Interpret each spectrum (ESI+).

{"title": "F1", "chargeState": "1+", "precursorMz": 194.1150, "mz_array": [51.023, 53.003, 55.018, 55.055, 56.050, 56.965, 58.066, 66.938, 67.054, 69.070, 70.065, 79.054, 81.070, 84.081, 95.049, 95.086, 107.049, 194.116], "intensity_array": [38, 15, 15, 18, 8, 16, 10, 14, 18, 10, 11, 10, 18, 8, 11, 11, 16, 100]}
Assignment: The ion is C9H17NNaO2+. Another ion of the same compound would help confirm this. (p = 0.96). tR 361 s.
Peak formulas, by exact mass: 194.116: C9H17NNaO2+ precursor | 107.049: C7H7O+ loss of C2H10NNaO | 95.086: C7H11+ loss of C2H6NNaO2 | 95.049: C6H7O+ loss of C3H10NNaO | 84.081: C5H10N+ | 81.070: C6H9+ | 79.054: C6H7+ | 70.065: C4H8N+ | 69.070: C5H9+ | 67.054: C5H7+ | 58.066: C3H8N+ | 56.050: C3H6N+ | 55.055: C4H7+ | 55.018: C3H3O+ | 53.003: C3HO+ | 51.023: C4H3+

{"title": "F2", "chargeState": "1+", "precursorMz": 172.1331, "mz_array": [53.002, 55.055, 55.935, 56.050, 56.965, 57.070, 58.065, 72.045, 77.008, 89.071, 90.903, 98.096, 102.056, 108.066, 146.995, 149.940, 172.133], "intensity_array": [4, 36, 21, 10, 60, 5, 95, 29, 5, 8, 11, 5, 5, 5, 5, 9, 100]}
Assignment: The ion is C9H18NO2+. (p = 0.98). tR 88 s.
Peak formulas, by exact mass: 172.133: C9H18NO2+ precursor | 98.096: C6H12N+ loss of C3H6O2 | 72.045: C3H6NO+ | 58.065: C3H8N+ | 57.070: C4H9+ | 56.050: C3H6N+ | 55.055: C4H7+ | 53.002: C3HO+

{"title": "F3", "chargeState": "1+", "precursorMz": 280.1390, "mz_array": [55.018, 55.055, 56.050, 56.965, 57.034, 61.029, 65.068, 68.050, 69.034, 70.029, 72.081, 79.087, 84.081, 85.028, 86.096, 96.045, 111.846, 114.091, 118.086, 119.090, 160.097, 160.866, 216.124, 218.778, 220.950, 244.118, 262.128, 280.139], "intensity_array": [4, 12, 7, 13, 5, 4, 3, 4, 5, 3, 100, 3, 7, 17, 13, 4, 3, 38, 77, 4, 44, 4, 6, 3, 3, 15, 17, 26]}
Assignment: Ion C11H22NO7+, likely [M+H]+ of C11H21NO7; structure open. (p = 0.88). tR 98 s.
Structure candidates for C11H21NO7 [M+H]+, most likely first: CC(C)C(NC1OC(CO)C(O)C(O)C1O)C(=O)O, p=15% | CC(C)C(NC(C=O)C(O)C(O)C(O)CO)C(=O)O, p=12% | Fructosyl valine, CC(C)C(NC1(CO)OC(CO)C(O)C1O)C(=O)O, p=4% | CC(C)C(N)C(=O)OC(C=O)C(O)C(O)C(O)CO, p=3% | other, p=66%
Peak formulas, by exact mass: 280.139: C11H22NO7+ precursor | 262.128: C11H20NO6+ loss of H2O | 244.118: C11H18NO5+ loss of 2 H2O | 216.124: C10H18NO4+ loss of CH2O2 + H2O | 160.097: C7H14NO3+ | 118.086: C5H12NO2+ | 114.091: C6H12NO+ | 86.096: C5H12N+ | 85.028: C4H5O2+ | 84.081: C5H10N+ | 72.081: C4H10N+ | 69.034: C4H5O+ | 57.034: C3H5O+ | 56.050: C3H6N+ | 55.055: C4H7+

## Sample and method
Sample origin: Homo sapiens
MS platform: Q Exactive
Material: plasma
Clinical group: first episode psychosis
Project: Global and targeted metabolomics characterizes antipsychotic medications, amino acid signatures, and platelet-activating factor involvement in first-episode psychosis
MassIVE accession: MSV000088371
